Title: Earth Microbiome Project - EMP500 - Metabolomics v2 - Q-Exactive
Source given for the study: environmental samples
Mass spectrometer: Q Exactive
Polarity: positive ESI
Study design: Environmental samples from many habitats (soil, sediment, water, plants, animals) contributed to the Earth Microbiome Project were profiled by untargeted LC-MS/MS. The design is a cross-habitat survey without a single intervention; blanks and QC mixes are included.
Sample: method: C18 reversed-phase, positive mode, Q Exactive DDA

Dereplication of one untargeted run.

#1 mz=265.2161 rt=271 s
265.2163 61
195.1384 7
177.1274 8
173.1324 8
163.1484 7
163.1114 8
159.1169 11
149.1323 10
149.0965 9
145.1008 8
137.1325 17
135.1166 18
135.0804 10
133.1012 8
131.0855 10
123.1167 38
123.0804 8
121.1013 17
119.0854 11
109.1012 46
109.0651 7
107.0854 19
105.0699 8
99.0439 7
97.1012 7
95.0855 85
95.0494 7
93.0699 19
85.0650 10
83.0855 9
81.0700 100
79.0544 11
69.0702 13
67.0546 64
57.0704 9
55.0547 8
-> Ion formula C17H29O2+; adduct and structure open.
Assigned peaks: 265.2163 C17H29O2+ precursor; 195.1384 C12H19O2+ loss of C5H10; 177.1274 C12H17O+ loss of C5H12O; 163.1484 C12H19+; 163.1114 C11H15O+; 149.1323 C11H17+; 149.0965 C10H13O+; 145.1008 C11H13+; 137.1325 C10H17+; 135.1166 C10H15+; 135.0804 C9H11O+; 133.1012 C10H13+; 131.0855 C10H11+; 123.1167 C9H15+; 123.0804 C8H11O+; 119.0854 C9H11+; 109.1012 C8H13+; 109.0651 C7H9O+; 107.0854 C8H11+; 105.0699 C8H9+; 99.0439 C5H7O2+; 97.1012 C7H13+; 95.0855 C7H11+; 95.0494 C6H7O+; 93.0699 C7H9+; 85.0650 C5H9O+; 83.0855 C6H11+; 81.0700 C6H9+; 79.0544 C6H7+; 69.0702 C5H9+; 67.0546 C5H7+; 57.0704 C4H9+; 55.0547 C4H7+

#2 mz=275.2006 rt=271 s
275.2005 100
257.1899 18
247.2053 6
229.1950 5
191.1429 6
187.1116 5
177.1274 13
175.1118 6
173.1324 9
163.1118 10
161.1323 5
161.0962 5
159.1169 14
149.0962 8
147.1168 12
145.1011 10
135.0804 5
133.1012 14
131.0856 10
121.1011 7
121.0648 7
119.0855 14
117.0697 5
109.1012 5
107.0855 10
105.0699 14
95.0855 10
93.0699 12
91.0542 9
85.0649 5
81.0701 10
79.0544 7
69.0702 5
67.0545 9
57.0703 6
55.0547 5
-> Ion formula C18H27O2+; adduct and structure open. Class: Fatty Acyls.
Assigned peaks: 275.2005 C18H27O2+ precursor; 257.1899 C18H25O+ loss of H2O; 247.2053 C17H27O+ loss of CO; 229.1950 C17H25+ loss of CH2O2; 191.1429 C13H19O+ loss of C5H8O; 187.1116 C13H15O+ loss of C5H12O; 177.1274 C12H17O+ loss of C6H10O; 175.1118 C12H15O+; 173.1324 C13H17+; 163.1118 C11H15O+; 161.1323 C12H17+; 161.0962 C11H13O+; 159.1169 C12H15+; 149.0962 C10H13O+; 147.1168 C11H15+; 145.1011 C11H13+; 135.0804 C9H11O+; 133.1012 C10H13+; 131.0856 C10H11+; 121.0648 C8H9O+; 119.0855 C9H11+; 117.0697 C9H9+; 109.1012 C8H13+; 107.0855 C8H11+; 105.0699 C8H9+; 95.0855 C7H11+; 93.0699 C7H9+; 91.0542 C7H7+; 85.0649 C5H9O+; 81.0701 C6H9+; 79.0544 C6H7+; 69.0702 C5H9+; 67.0545 C5H7+; 57.0703 C4H9+; 55.0547 C4H7+

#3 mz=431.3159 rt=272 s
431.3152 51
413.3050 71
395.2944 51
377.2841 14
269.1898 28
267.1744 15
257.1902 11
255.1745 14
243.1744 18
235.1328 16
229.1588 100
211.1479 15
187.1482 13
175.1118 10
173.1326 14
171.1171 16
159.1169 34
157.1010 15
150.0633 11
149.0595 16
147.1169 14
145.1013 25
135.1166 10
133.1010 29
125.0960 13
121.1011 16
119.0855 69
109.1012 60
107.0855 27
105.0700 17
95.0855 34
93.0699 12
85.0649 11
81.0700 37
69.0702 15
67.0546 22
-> Level 3: related to the [M+H]+ ion of 9-acetyl-17-hydroxy-10,14-dimethyl-20-oxahexacyclo[11.9.0.0<2,10>.0<4,9>.0<14, 19>.0<19,21>]docosane, CC(=O)C12CCCCC1CC1C3CC4OC45CC(O)CCC5(C)C3CCC12C, with +C2H4O (+44.0262 Da). That gives C27H42O4 ([M+H]+). The scaffold is a hypothesis.
Assigned peaks: 431.3152 C27H43O4+ precursor; 413.3050 C27H41O3+ loss of H2O; 395.2944 C27H39O2+ loss of 2 H2O; 377.2841 C27H37O+ loss of 3 H2O; 269.1898 C19H25O+; 257.1902 C18H25O+; 255.1745 C18H23O+; 243.1744 C17H23O+; 229.1588 C16H21O+; 211.1479 C16H19+; 187.1482 C14H19+; 175.1118 C12H15O+; 173.1326 C13H17+; 171.1171 C13H15+; 159.1169 C12H15+; 157.1010 C12H13+; 147.1169 C11H15+; 145.1013 C11H13+; 135.1166 C10H15+; 133.1010 C10H13+; 125.0960 C8H13O+; 119.0855 C9H11+; 109.1012 C8H13+; 107.0855 C8H11+; 105.0700 C8H9+; 95.0855 C7H11+; 93.0699 C7H9+; 81.0700 C6H9+; 67.0546 C5H7+

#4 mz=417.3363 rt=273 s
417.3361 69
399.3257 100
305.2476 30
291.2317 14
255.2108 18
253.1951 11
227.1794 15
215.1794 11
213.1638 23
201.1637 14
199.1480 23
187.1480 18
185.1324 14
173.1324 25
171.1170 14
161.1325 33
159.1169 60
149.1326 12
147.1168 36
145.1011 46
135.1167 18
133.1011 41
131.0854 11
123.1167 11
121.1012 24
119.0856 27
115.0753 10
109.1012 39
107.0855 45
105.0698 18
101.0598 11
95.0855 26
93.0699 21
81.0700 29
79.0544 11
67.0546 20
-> Ion formula C27H45O3+; adduct and structure open. Class: Steroids and steroid derivatives.
Assigned peaks: 417.3361 C27H45O3+ precursor; 399.3257 C27H43O2+ loss of H2O; 305.2476 C20H33O2+; 291.2317 C19H31O2+; 255.2108 C19H27+; 227.1794 C17H23+; 215.1794 C16H23+; 213.1638 C16H21+; 201.1637 C15H21+; 199.1480 C15H19+; 187.1480 C14H19+; 185.1324 C14H17+; 173.1324 C13H17+; 171.1170 C13H15+; 161.1325 C12H17+; 159.1169 C12H15+; 149.1326 C11H17+; 147.1168 C11H15+; 145.1011 C11H13+; 135.1167 C10H15+; 133.1011 C10H13+; 131.0854 C10H11+; 123.1167 C9H15+; 119.0856 C9H11+; 115.0753 C6H11O2+; 109.1012 C8H13+; 107.0855 C8H11+; 105.0698 C8H9+; 101.0598 C5H9O2+; 95.0855 C7H11+; 93.0699 C7H9+; 81.0700 C6H9+; 79.0544 C6H7+; 67.0546 C5H7+

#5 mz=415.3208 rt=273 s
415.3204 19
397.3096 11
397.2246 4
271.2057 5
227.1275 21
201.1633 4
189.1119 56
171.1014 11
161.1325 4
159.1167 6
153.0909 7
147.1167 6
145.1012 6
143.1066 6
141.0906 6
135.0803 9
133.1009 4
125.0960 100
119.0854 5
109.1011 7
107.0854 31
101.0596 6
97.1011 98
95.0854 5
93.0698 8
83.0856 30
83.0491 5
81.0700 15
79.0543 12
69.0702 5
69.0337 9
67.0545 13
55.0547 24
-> Ion formula C27H43O3+; adduct and structure open.
Assigned peaks: 415.3204 C27H43O3+ precursor; 397.3096 C27H41O2+ loss of H2O; 271.2057 C19H27O+; 201.1633 C15H21+; 171.1014 C9H15O3+; 161.1325 C12H17+; 159.1167 C12H15+; 153.0909 C9H13O2+; 147.1167 C11H15+; 145.1012 C11H13+; 143.1066 C8H15O2+; 141.0906 C8H13O2+; 135.0803 C9H11O+; 133.1009 C10H13+; 125.0960 C8H13O+; 119.0854 C9H11+; 109.1011 C8H13+; 107.0854 C8H11+; 101.0596 C5H9O2+; 97.1011 C7H13+; 95.0854 C7H11+; 93.0698 C7H9+; 83.0856 C6H11+; 83.0491 C5H7O+; 81.0700 C6H9+; 79.0543 C6H7+; 69.0702 C5H9+; 69.0337 C4H5O+; 67.0545 C5H7+; 55.0547 C4H7+

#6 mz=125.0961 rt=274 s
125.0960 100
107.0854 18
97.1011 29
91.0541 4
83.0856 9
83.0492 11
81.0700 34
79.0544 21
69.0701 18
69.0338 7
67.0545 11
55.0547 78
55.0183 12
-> Ion formula C8H13O+; adduct and structure open.
Assigned peaks: 125.0960 C8H13O+ precursor; 107.0854 C8H11+ loss of H2O; 97.1011 C7H13+ loss of CO; 91.0541 C7H7+ loss of CH6O; 83.0856 C6H11+ loss of C2H2O; 83.0492 C5H7O+ loss of C3H6; 81.0700 C6H9+ loss of C2H4O; 79.0544 C6H7+ loss of C2H6O; 69.0701 C5H9+ loss of C3H4O; 69.0338 C4H5O+ loss of C4H8; 67.0545 C5H7+ loss of C3H6O; 55.0547 C4H7+ loss of C4H6O; 55.0183 C3H3O+ loss of C5H10

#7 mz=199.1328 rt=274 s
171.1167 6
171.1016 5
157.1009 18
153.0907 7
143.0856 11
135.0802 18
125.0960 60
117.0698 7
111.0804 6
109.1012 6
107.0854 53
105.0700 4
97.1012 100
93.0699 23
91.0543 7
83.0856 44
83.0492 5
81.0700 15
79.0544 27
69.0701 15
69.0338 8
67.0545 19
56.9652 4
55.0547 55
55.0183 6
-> Ion formula C11H19O3+; adduct and structure open.
Assigned peaks: 171.1016 C9H15O3+ loss of C2H4; 153.0907 C9H13O2+ loss of C2H6O; 135.0802 C9H11O+ loss of C2H8O2; 125.0960 C8H13O+ loss of C3H6O2; 117.0698 C9H9+ loss of C2H10O3; 111.0804 C7H11O+ loss of C4H8O2; 109.1012 C8H13+ loss of C3H6O3; 107.0854 C8H11+ loss of C3H8O3; 105.0700 C8H9+ loss of C3H10O3; 97.1012 C7H13+; 93.0699 C7H9+; 91.0543 C7H7+; 83.0856 C6H11+; 83.0492 C5H7O+; 81.0700 C6H9+; 79.0544 C6H7+; 69.0701 C5H9+; 69.0338 C4H5O+; 67.0545 C5H7+; 55.0547 C4H7+; 55.0183 C3H3O+

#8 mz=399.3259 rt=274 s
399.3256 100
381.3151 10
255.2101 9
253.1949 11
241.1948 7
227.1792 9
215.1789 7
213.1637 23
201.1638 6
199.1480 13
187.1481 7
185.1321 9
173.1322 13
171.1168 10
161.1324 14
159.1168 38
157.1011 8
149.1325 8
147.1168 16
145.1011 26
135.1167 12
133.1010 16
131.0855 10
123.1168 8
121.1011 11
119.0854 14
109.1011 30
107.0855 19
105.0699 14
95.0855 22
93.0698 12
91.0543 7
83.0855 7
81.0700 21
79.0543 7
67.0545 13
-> Ion formula C27H43O2+; adduct and structure open. Class: Steroids and steroid derivatives.
Assigned peaks: 399.3256 C27H43O2+ precursor; 381.3151 C27H41O+ loss of H2O; 255.2101 C19H27+; 253.1949 C19H25+; 241.1948 C18H25+; 227.1792 C17H23+; 215.1789 C16H23+; 213.1637 C16H21+; 201.1638 C15H21+; 199.1480 C15H19+; 187.1481 C14H19+; 185.1321 C14H17+; 173.1322 C13H17+; 171.1168 C13H15+; 161.1324 C12H17+; 159.1168 C12H15+; 157.1011 C12H13+; 149.1325 C11H17+; 147.1168 C11H15+; 145.1011 C11H13+; 135.1167 C10H15+; 133.1010 C10H13+; 131.0855 C10H11+; 123.1168 C9H15+; 119.0854 C9H11+; 109.1011 C8H13+; 107.0855 C8H11+; 105.0699 C8H9+; 95.0855 C7H11+; 93.0698 C7H9+; 91.0543 C7H7+; 83.0855 C6H11+; 81.0700 C6H9+; 79.0543 C6H7+; 67.0545 C5H7+
